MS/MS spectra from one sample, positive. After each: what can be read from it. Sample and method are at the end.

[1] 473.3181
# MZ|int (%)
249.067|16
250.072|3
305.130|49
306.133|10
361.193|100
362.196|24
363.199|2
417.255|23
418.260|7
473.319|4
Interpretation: Likely formula C29H45O3P ([M+H]+, ion C29H46O3P+). Confidence 0.94. RT = 9.8 min.
Fragment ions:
- 249.067: C13H14O3P+
- 305.130: C17H22O3P+
- 361.193: C21H30O3P+
- 417.255: C25H38O3P+ (loss of C4H8)
- 473.319: C29H46O3P+ (precursor)
Chance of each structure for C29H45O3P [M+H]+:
- CC(C)(C)c1ccc(OP(C)(=O)Oc2ccc(C(C)(C)C)cc2C(C)(C)C)c(C(C)(C)C)c1 (0.25)
- bis(2,4-ditert-butylphenyl) methyl phosphite, COP(Oc1ccc(C(C)(C)C)cc1C(C)(C)C)Oc1ccc(C(C)(C)C)cc1C(C)(C)C (0.14)
- Cc1cc(C(C)(C)C)c(OP(O)Oc2ccc(C(C)(C)C)cc2C(C)(C)C)c(C(C)(C)C)c1 (0.11)
- something else (0.50)

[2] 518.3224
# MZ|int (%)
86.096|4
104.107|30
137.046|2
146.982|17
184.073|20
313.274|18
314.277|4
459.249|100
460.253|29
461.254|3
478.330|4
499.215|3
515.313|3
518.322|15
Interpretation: Tentative: LPC 16:0 (C24H50NO7P, [M+Na]+). The spectrum gives chain length, not branching or attachment site. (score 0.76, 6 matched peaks). RT = 7.0 min.
Fragment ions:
- 86.096: C5H12N+
- 104.107: C5H14NO+
- 146.982: C2H5NaO4P+
- 313.274: C19H37O3+
- 459.249: C21H41NaO7P+ (loss of C3H9N)
- 518.322: C24H50NNaO7P+ (precursor)

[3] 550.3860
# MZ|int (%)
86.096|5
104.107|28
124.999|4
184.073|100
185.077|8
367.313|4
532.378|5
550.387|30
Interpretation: [M+H]+ of LPC 20:1, C28H56NO7P (rule-based lipid annotation). RT = 7.8 min.
Fragment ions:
- 86.096: C5H12N+
- 104.107: C5H14NO+
- 184.073: C5H15NO4P+
- 532.378: C28H55NO6P+ (loss of H2O)
- 550.387: C28H57NO7P+ (precursor)

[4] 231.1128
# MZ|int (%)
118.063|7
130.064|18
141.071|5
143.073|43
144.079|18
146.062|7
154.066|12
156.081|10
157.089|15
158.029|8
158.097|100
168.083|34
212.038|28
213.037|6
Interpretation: Level 2: Tetrahydroharman-3-carboxylic acid | C13H14N2O2 | [M+H]+ | CC1NC(C(=O)O)Cc2c1[nH]c1ccccc21. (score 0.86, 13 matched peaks). RT = 1.9 min.
Fragment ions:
- 143.073: C10H9N+•
- 156.081: C11H10N+ (loss of C2H5NO2)
- 157.089: C11H11N+•
- 158.097: C11H12N+ (loss of C2H3NO2)

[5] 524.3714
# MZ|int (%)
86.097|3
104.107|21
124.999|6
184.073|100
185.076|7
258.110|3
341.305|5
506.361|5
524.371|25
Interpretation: lysophosphatidylcholine; LPC 18:0; C26H54NO7P; [M+H]+. The spectrum gives chain length, not branching or attachment site. RT = 7.7 min.
Fragment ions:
- 104.107: C5H14NO+
- 124.999: C2H6O4P+
- 184.073: C5H15NO4P+
- 341.305: C21H41O3+
- 506.361: C26H53NO6P+ (loss of H2O)
- 524.371: C26H55NO7P+ (precursor)

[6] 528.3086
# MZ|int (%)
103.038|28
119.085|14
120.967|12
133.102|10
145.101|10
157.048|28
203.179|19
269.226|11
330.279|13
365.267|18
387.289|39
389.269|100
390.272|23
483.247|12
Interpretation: LPE 22:5, C27H46NO7P, [M+H]+; lysophosphatidylethanolamine by its class-specific fragments. Double-bond position and branching are not determined. RT = 7.0 min.
Fragment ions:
- 103.038: C4H7O3+
- 119.085: C9H11+
- 133.102: C10H13+
- 145.101: C11H13+
- 157.048: C7H9O4+
- 203.179: C15H23+
- 269.226: C20H29+
- 330.279: C22H36NO+
- 365.267: C22H37O4+
- 387.289: C25H39O3+
- 389.269: C24H37O4+

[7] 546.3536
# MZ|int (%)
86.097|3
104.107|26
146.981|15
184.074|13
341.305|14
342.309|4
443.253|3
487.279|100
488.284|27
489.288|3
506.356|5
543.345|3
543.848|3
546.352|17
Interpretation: Tentative: LPC 18:0 (C26H54NO7P, [M+Na]+). Branching and the place of the chain on the backbone are not determined. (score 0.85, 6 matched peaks). RT = 7.7 min.
Fragment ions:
- 86.097: C5H12N+
- 104.107: C5H14NO+
- 146.981: C2H5NaO4P+
- 341.305: C21H41O3+
- 487.279: C23H45NaO7P+ (loss of C3H9N)
- 546.352: C26H54NNaO7P+ (precursor)

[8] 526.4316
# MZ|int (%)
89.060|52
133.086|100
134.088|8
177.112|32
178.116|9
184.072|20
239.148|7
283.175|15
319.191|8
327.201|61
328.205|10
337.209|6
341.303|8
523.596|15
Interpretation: Likely formula C27H56O8 ([M+NH4]+, ion C27H60NO8+). Confidence 0.95. RT = 8.2 min.
Fragment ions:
- 239.148: C10H23O6+
- 283.175: C12H27O7+
- 327.201: C14H31O8+
Chance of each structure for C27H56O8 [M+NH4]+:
- CCCCCCCCCCCCCOCCOCCOCCOCCOCCOCCOCCO (0.19)
- CCCCCCCCCCCC(C)OCCOCCOCCOCCOCCOCCOCCO (in silico) (0.10)
- something else (0.71)

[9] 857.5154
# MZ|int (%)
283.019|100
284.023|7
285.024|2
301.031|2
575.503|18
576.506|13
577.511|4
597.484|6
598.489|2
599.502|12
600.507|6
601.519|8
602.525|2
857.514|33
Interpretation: Likely formula C43H79O13P ([M+Na]+, ion C43H79NaO13P+). Confidence 0.97. RT = 8.8 min.
Fragment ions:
- 283.019: C6H13NaO9P+
- 857.514: C43H79NaO13P+ (precursor)

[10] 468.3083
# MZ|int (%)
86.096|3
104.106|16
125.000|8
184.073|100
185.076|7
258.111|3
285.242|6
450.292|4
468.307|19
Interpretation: [M+H]+ of LPC 14:0, C22H46NO7P (rule-based lipid annotation). The spectrum gives chain length, not branching or attachment site. RT = 6.4 min.
Fragment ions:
- 104.106: C5H14NO+
- 125.000: C2H6O4P+
- 184.073: C5H15NO4P+
- 285.242: C17H33O3+
- 468.307: C22H47NO7P+ (precursor)

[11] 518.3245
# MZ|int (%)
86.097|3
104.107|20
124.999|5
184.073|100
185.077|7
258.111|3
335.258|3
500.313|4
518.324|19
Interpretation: Lipid: LPC 18:3 (C26H48NO7P, [M+H]+). RT = 6.5 min.
Fragment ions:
- 104.107: C5H14NO+
- 124.999: C2H6O4P+
- 184.073: C5H15NO4P+
- 518.324: C26H49NO7P+ (precursor)

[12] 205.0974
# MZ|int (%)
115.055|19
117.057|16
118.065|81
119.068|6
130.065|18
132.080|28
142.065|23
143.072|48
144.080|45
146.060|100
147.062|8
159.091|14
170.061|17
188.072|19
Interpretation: [M+H]+, C11H12N2O2, NC(Cc1c[nH]c2ccccc12)C(=O)O, Tryptophan [level 2] Stereochemistry is not determined. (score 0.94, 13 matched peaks). RT = 0.9 min.
Fragment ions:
- 115.055: C9H7+ (loss of C2H6N2O2)
- 117.057: C8H7N+•
- 118.065: C8H8N+ from *c1c[nH]c2ccccc12
- 130.065: C9H8N+ indolylmethyl (quinolinium)
- 132.080: C9H10N+ from *Cc1c[nH]c2ccccc12
- 142.065: C10H8N+ (loss of CH5NO2)
- 143.072: C10H9N+•
- 144.080: C10H10N+ (loss of CH3NO2)
- 146.060: C9H8NO+ (loss of C2H5NO)
- 159.091: C10H11N2+ tryptophan immonium
- 170.061: C11H8NO+ (loss of H2O + NH3)

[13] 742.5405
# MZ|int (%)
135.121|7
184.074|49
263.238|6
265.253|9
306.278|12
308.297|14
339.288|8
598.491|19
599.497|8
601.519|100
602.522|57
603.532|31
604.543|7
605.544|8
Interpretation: The ion is C41H77NO8P+. Class: Glycerophospholipids. Confidence 0.99. RT = 10.3 min.
Fragment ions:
- 184.074: C5H15NO4P+
- 263.238: C18H31O+
- 265.253: C18H33O+
- 306.278: C20H36NO+
- 339.288: C21H39O3+
- 601.519: C39H69O4+
- 603.532: C39H71O4+

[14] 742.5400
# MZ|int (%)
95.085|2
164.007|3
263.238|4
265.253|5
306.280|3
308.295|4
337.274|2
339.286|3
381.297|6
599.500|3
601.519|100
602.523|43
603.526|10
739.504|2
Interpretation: [M+H]+ of PE 36:3, C41H76NO8P (rule-based lipid annotation). Only the total of carbons and double bonds is known. RT = 9.1 min.
Fragment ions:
- 265.253: C18H33O+
- 601.519: C39H69O4+

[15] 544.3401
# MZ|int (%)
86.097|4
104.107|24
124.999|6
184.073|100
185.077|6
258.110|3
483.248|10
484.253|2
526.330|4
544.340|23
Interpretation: lysophosphatidylcholine; LPC 20:4; C28H50NO7P; [M+H]+. Double-bond position and branching are not determined. RT = 6.8 min.
Fragment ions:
- 86.097: C5H12N+
- 104.107: C5H14NO+
- 124.999: C2H6O4P+
- 184.073: C5H15NO4P+
- 526.330: C28H49NO6P+ (loss of H2O)
- 544.340: C28H51NO7P+ (precursor)

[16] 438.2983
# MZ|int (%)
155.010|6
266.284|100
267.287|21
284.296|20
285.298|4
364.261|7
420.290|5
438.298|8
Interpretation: Lipid LPE O-16:1 (C21H44NO6P, [M+H]+), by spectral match. The chain is known only by its carbons and double bonds. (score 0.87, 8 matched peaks). RT = 7.2 min.
Fragment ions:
- 155.010: C3H8O5P+
- 266.284: C18H36N+
- 284.296: C18H38NO+
- 364.261: C18H39NO4P+ (loss of C3H6O2)
- 438.298: C21H45NO6P+ (precursor)

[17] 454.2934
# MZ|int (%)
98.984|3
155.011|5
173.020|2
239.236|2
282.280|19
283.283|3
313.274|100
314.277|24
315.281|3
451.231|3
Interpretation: lysophosphatidylethanolamine; LPE 16:0; C21H44NO7P; [M+H]+. RT = 7.0 min.
Fragment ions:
- 155.011: C3H8O5P+
- 282.280: C18H36NO+
- 313.274: C19H37O3+

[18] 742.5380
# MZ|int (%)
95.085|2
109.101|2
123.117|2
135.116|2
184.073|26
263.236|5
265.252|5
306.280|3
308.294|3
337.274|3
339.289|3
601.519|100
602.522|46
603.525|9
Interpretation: The ion is C41H77NO8P+. Confidence 1.00. RT = 9.8 min.
Fragment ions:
- 184.073: C5H15NO4P+
- 263.236: C18H31O+
- 265.252: C18H33O+
- 601.519: C39H69O4+

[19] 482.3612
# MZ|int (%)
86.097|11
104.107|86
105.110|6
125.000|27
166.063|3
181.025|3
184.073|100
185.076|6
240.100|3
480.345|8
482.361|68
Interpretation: [M+H]+ of LPC O-16:0, C24H52NO6P; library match, given at the level the spectrum supports. Branching and the place of the chain on the backbone are not determined. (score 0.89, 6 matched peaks). RT = 7.2 min.
Fragment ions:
- 86.097: C5H12N+
- 104.107: C5H14NO+
- 125.000: C2H6O4P+
- 166.063: C5H13NO3P+
- 184.073: C5H15NO4P+
- 482.361: C24H53NO6P+ (precursor)

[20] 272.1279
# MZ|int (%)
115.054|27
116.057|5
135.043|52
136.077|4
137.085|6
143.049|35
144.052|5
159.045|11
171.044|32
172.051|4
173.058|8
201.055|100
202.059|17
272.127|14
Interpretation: [M+H]+ of Piperyline (C16H17NO3); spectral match. O=C(C=CC=Cc1ccc2c(c1)OCO2)N1CCCC1 Regioisomers cannot be ruled out by MS2. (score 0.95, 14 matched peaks). RT = 5.6 min.
Fragment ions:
- 115.054: C9H7+
- 136.077: C8H10NO+
- 143.049: C10H7O+
- 159.045: C10H7O2+
- 171.044: C11H7O2+
- 201.055: C12H9O3+ from *C(=O)C=CC=Cc1ccc2c(c1)OCO2
- 272.127: C16H18NO3+ (precursor)

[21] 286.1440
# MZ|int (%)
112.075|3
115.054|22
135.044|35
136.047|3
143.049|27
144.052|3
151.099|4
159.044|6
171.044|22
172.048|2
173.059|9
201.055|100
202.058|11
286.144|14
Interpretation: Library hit: Piperine; C17H19NO3; [M+H]+; O=C(C=CC=Cc1ccc2c(c1)OCO2)N1CCCCC1. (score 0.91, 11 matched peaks). RT = 6.1 min.
Fragment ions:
- 112.075: C6H10NO+ from *C(=O)N1CCCCC1
- 115.054: C9H7+
- 135.044: C8H7O2+
- 143.049: C10H7O+
- 159.044: C10H7O2+
- 171.044: C11H7O2+
- 173.059: C11H9O2+ from *C=CC=Cc1ccc2c(c1)OCO2
- 201.055: C12H9O3+ from *C(=O)C=CC=Cc1ccc2c(c1)OCO2
- 286.144: C17H20NO3+ (precursor)

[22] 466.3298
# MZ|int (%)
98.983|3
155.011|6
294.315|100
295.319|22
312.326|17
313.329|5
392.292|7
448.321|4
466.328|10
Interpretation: Likely formula C23H48NO6P ([M+H]+, ion C23H49NO6P+). Confidence 0.98. RT = 7.8 min.
Fragment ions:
- 155.011: C3H8O5P+
- 294.315: C20H40N+
- 312.326: C20H42NO+
- 392.292: C20H43NO4P+ (loss of C3H6O2)
- 466.328: C23H49NO6P+ (precursor)
Chance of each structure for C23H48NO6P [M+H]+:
- CCCCCCCCC=CCCCCCCCCNCCOP(=O)(O)OCC(O)CO (in silico) (0.09)
- something else (0.91)

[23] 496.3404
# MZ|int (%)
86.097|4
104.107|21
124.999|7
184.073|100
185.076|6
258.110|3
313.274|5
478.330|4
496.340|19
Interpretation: Level 3: LPC 16:0 | C24H50NO7P | [M+H]+. The spectrum gives chain length, not branching or attachment site. RT = 7.0 min.
Fragment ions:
- 86.097: C5H12N+
- 104.107: C5H14NO+
- 124.999: C2H6O4P+
- 184.073: C5H15NO4P+
- 313.274: C19H37O3+
- 478.330: C24H49NO6P+ (loss of H2O)
- 496.340: C24H51NO7P+ (precursor)

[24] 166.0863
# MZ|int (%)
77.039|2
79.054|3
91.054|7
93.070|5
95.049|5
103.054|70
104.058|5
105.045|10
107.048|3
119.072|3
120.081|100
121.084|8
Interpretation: [M+H]+, C9H11NO2, NC(Cc1ccccc1)C(=O)O, Phenylalanine [level 2]. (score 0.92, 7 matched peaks). RT = 0.5 min.
Fragment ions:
- 79.054: C6H7+ from *c1ccccc1
- 91.054: C7H7+ benzyl/tropylium
- 93.070: C7H9+ from *Cc1ccccc1
- 95.049: C6H7O+ (loss of C3H5NO)
- 103.054: C8H7+ (loss of CH5NO2)
- 120.081: C8H10N+ phenylalanine immonium

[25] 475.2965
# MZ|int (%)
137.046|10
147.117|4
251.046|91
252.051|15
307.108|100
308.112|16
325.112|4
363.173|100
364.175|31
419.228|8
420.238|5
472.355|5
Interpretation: Likely formula C28H43O4P ([M+H]+, ion C28H44O4P+). Class: Organic phosphoric acids and derivatives. Confidence 0.90. RT = 8.3 min.
Fragment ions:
- 251.046: C12H12O4P+
- 307.108: C16H20O4P+
- 363.173: C20H28O4P+
Chance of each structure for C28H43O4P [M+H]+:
- bis(2,4-ditert-butylphenyl) hydrogen phosphate, CC(C)(C)c1ccc(OP(=O)(O)Oc2ccc(C(C)(C)C)cc2C(C)(C)C)c(C(C)(C)C)c1 (0.30)
- bis(2,6-ditert-butylphenyl) hydrogen phosphate, CC(C)(C)c1cccc(C(C)(C)C)c1OP(=O)(O)Oc1c(C(C)(C)C)cccc1C(C)(C)C (0.07)
- CC(C)(C)CC(C)(C)c1ccc(OP(=O)(O)Oc2ccc(C(C)(C)CC(C)(C)C)cc2)cc1 (0.04)
- bis(3,5-ditert-butylphenyl) hydrogen phosphate, CC(C)(C)c1cc(OP(=O)(O)Oc2cc(C(C)(C)C)cc(C(C)(C)C)c2)cc(C(C)(C)C)c1 (0.03)
- something else (0.56)

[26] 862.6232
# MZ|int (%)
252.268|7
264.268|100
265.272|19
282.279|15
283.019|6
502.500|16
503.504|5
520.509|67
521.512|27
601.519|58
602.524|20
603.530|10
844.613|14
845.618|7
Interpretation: C46H87NO13, [M+H]+: Hex2Cer 18:1;O2/16:0 or an isomer (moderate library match). Double-bond positions are not determined. RT = 10.1 min.
Fragment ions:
- 252.268: C17H34N+
- 264.268: C18H34N+
- 282.279: C18H36NO+
- 502.500: C34H64NO+
- 520.509: C34H66NO2+
- 844.613: C46H86NO12+ (loss of H2O)

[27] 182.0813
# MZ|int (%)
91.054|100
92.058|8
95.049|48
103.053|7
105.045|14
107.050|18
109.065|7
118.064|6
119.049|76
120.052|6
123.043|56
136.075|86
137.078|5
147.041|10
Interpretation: C9H11NO3, seen as [M+H]+. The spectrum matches Tyrosine, OC(=O)C(N)Cc1ccc(O)cc1 (MSI level 2). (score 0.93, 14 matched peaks). RT = 0.4 min.
Fragment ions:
- 91.054: C7H7+ benzyl/tropylium
- 95.049: C6H7O+ from *c1ccc(O)cc1
- 107.050: C7H7O+ hydroxybenzyl
- 109.065: C7H9O+ from *Cc1ccc(O)cc1
- 118.064: C8H8N+ (loss of CH2O2 + H2O)
- 119.049: C8H7O+ (loss of CH5NO2)
- 123.043: C7H7O2+ (loss of C2H5NO)
- 136.075: C8H10NO+ tyrosine immonium

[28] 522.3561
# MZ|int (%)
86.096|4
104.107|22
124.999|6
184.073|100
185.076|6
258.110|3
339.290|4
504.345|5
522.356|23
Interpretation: Level 3: LPC 18:1 | C26H52NO7P | [M+H]+. RT = 7.2 min.
Fragment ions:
- 104.107: C5H14NO+
- 124.999: C2H6O4P+
- 184.073: C5H15NO4P+
- 339.290: C21H39O3+
- 504.345: C26H51NO6P+ (loss of H2O)
- 522.356: C26H53NO7P+ (precursor)

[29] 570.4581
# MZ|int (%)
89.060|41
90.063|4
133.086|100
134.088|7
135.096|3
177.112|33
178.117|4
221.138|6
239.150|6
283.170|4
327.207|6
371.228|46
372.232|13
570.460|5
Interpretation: Likely formula C29H60O9 ([M+NH4]+, ion C29H64NO9+). Confidence 0.95. RT = 8.1 min.
Fragment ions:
- 89.060: C4H9O2+
- 133.086: C6H13O3+
- 177.112: C8H17O4+
- 221.138: C10H21O5+
- 371.228: C16H35O9+
- 570.460: C29H64NO9+ (precursor)
Chance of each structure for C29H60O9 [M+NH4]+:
- CCCCCCCCCCCC(C)OCCOCCOCCOCCOCCOCCOCCOCCO (0.26)
- CCCCCCCCCCCCCOCCOCCOCCOCCOCCOCCOCCOCCO (0.14)
- CCCCCCCCCCC(CC)OCCOCCOCCOCCOCCOCCOCCOCCO (in silico) (0.04)
- CCCCCCC(CCCCCC)OCCOCCOCCOCCOCCOCCOCCOCCO (in silico) (0.03)
- something else (0.53)

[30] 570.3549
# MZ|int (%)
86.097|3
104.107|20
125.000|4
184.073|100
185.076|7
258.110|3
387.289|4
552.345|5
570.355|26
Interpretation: Fragments are those of a lysophosphatidylcholine. Mass fits LPC 22:5, C30H52NO7P, as [M+H]+. The chain is known only by its carbons and double bonds. RT = 7.0 min.
Fragment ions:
- 104.107: C5H14NO+
- 125.000: C2H6O4P+
- 184.073: C5H15NO4P+
- 552.345: C30H51NO6P+ (loss of H2O)
- 570.355: C30H53NO7P+ (precursor)

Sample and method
Source given for the study: food metagenome
Instrument: maXis
Study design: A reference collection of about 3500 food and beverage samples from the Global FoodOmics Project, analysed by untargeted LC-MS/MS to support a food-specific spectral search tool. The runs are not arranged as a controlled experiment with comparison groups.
Extract: ethanol
Method: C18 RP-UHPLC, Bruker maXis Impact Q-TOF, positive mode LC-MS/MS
Material: food and beverage
Study: Global Foodomics dataset 3500
